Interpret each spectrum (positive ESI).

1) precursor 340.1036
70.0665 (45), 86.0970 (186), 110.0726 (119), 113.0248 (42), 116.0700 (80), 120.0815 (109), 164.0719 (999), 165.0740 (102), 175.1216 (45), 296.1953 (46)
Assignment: C15H18NO8+; most likely C15H17NO8 as [M+H]+. No structure assigned. Likely class: Organooxygen compounds. Confidence 0.91. RT = 176 s.
Fragment ions: 70.0665 C4H8N+; 86.0970 C5H12N+; 113.0248 C5H5O3+; 120.0815 C8H10N+; 164.0719 C9H10NO2+ (loss of C6H8O6)

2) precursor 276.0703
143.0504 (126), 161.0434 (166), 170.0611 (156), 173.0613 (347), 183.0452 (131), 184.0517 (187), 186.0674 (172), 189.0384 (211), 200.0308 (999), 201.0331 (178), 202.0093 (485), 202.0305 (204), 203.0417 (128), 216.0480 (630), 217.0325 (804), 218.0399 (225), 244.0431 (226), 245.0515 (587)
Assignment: Ion formula probably C14H14NO3S+. Confidence 0.89. RT = 273 s.
Fragment ions: 143.0504 C10H7O+ (loss of C4H7NO2S); 161.0434 C10H9S+ (loss of C4H5NO3); 170.0611 C11H8NO+ (loss of C3H6O2S); 173.0613 C11H9O2+ (loss of C3H5NOS); 183.0452 C12H7O2+ (loss of C2H7NOS); 189.0384 C11H9OS+ (loss of C3H5NO2); 200.0308 C12H8OS+•; 202.0093 C11H6O2S+•; 203.0417 C11H9NOS+•; 216.0480 C12H10NOS+ (loss of C2H4O2); 217.0325 C12H9O2S+ (loss of C2H5NO); 218.0399 C12H10O2S+•; 244.0431 C13H10NO2S+ (loss of CH4O); 245.0515 C13H11NO2S+•

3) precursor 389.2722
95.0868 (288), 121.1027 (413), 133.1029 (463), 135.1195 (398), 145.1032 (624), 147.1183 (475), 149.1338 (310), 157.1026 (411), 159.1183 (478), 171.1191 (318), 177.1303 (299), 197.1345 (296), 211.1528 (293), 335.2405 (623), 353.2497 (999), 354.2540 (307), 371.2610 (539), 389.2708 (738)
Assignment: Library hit: CC(CCC(=O)O)C1CCC2C3CC(=O)C4CC(=O)CCC4(C)C3CCC12C; C24H36O4; [M+H]+. RT = 316 s.
Fragment ions: 95.0868 C7H11+; 121.1027 C9H13+; 133.1029 C10H13+; 147.1183 C11H15+; 149.1338 C11H17+; 157.1026 C12H13+; 159.1183 C12H15+; 197.1345 C15H17+ (loss of C9H20O4); 335.2405 C24H31O+ (loss of 3 H2O); 353.2497 C24H33O2+ (loss of 2 H2O); 371.2610 C24H35O3+ (loss of H2O); 389.2708 C24H37O4+ precursor

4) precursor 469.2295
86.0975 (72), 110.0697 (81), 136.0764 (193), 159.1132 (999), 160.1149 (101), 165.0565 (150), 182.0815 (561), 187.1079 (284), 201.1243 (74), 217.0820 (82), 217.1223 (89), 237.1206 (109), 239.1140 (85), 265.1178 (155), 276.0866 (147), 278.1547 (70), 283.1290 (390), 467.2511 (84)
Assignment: C21H33N4O8+; most likely C21H32N4O8 as [M+H]+. No structure assigned. Likely class: Polypeptides. Confidence 0.96. RT = 153 s.
Fragment ions: 86.0975 C5H12N+; 136.0764 C8H10NO+; 159.1132 C7H15N2O2+; 165.0565 C9H9O3+; 182.0815 C9H12NO3+; 187.1079 C8H15N2O3+; 201.1243 C9H17N2O3+; 237.1206 C7H17N4O5+; 239.1140 C9H19O7+; 278.1547 C19H20NO+ (loss of C2H13N3O7)
Ranked candidates for C21H32N4O8 [M+H]+: CC(C)C(NC(=O)C(N)CO)C(=O)NC(C(=O)NC(Cc1ccc(O)cc1)C(=O)O)C(C)O (in silico): 19%; something else: 81%

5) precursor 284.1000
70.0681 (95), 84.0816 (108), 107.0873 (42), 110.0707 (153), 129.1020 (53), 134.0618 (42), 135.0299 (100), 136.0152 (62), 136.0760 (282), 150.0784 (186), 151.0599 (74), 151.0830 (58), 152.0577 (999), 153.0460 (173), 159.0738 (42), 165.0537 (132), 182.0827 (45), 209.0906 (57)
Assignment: C10H14N5O5+; most likely C10H13N5O5 as [M+H]+. No structure assigned. Confidence 1.00. RT = 30 s.
Fragment ions: 84.0816 C5H10N+; 134.0618 C8H8NO+ (loss of C2H6N4O4); 135.0299 C4H7O5+ (loss of C6H7N5); 136.0760 C8H10NO+ (loss of C2H4N4O4); 150.0784 C6H8N5+ (loss of C4H6O5); 152.0577 C5H6N5O+ (loss of C5H8O4); 165.0537 C7H7N3O2+•
Ranked candidates for C10H13N5O5 [M+H]+: Guanosine, Nc1nc2c(ncn2C2OC(CO)C(O)C2O)c(=O)[nH]1: 19%; Crotonoside, Nc1nc(O)nc2c1ncn2C1OC(CO)C(O)C1O: 6%; something else: 75%

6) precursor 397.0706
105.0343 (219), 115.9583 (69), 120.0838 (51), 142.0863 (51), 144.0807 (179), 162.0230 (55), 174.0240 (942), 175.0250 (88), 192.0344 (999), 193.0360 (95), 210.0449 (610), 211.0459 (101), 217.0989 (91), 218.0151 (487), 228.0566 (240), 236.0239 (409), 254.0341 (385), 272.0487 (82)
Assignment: Not annotated. RT = 119 s

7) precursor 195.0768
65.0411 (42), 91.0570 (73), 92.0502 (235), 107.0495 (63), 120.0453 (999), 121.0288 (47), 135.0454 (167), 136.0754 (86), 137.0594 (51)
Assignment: C9H11N2O3+; most likely C9H10N2O3 as [M+H]+. No structure assigned. Confidence 0.95. RT = 55 s.
Fragment ions: 92.0502 C6H6N+ (loss of C3H5NO3); 107.0495 C7H7O+ (loss of C2H4N2O2); 120.0453 C7H6NO+ (loss of C2H5NO2); 121.0288 C7H5O2+ (loss of C2H6N2O); 135.0454 C8H7O2+ (loss of CH4N2O)
Ranked candidates for C9H10N2O3 [M+H]+: 4-Aminohippuric acid, Nc1ccc(C(=O)NCC(=O)O)cc1: 30%; 2-Aminohippuric acid, Nc1ccccc1C(=O)NCC(=O)O: 5%; something else: 65%

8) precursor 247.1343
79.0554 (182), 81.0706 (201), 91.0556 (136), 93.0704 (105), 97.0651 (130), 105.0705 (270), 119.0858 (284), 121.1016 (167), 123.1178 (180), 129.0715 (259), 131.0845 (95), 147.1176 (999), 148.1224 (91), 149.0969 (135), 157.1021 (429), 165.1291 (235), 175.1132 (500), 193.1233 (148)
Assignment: Composition C15H19O3+; not identified further. Confidence 0.98. RT = 227 s.
Fragment ions: 79.0554 C6H7+ (loss of C9H12O3); 81.0706 C6H9+ (loss of C9H10O3); 91.0556 C7H7+ (loss of C8H12O3); 93.0704 C7H9+ (loss of C8H10O3); 97.0651 C6H9O+ (loss of C9H10O2); 105.0705 C8H9+ (loss of C7H10O3); 119.0858 C9H11+ (loss of C6H8O3); 121.1016 C9H13+ (loss of C6H6O3); 123.1178 C9H15+ (loss of C6H4O3); 129.0715 C10H9+ (loss of C5H10O3); 147.1176 C11H15+ (loss of C4H4O3); 149.0969 C10H13O+ (loss of C5H6O2); 157.1021 C12H13+ (loss of C3H6O3); 165.1291 C11H17O+ (loss of C4H2O2); 175.1132 C12H15O+ (loss of C3H4O2); 193.1233 C12H17O2+ (loss of C3H2O)

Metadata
Species: Mus musculus
Mass spectrometer: maXis
Preparation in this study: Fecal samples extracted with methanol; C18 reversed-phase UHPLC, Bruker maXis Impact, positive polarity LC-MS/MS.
This injection: method: C18 RP-UHPLC, positive mode, maXis Impact; extract: methanol; material: feces
Project: SEED Mouse Fecal
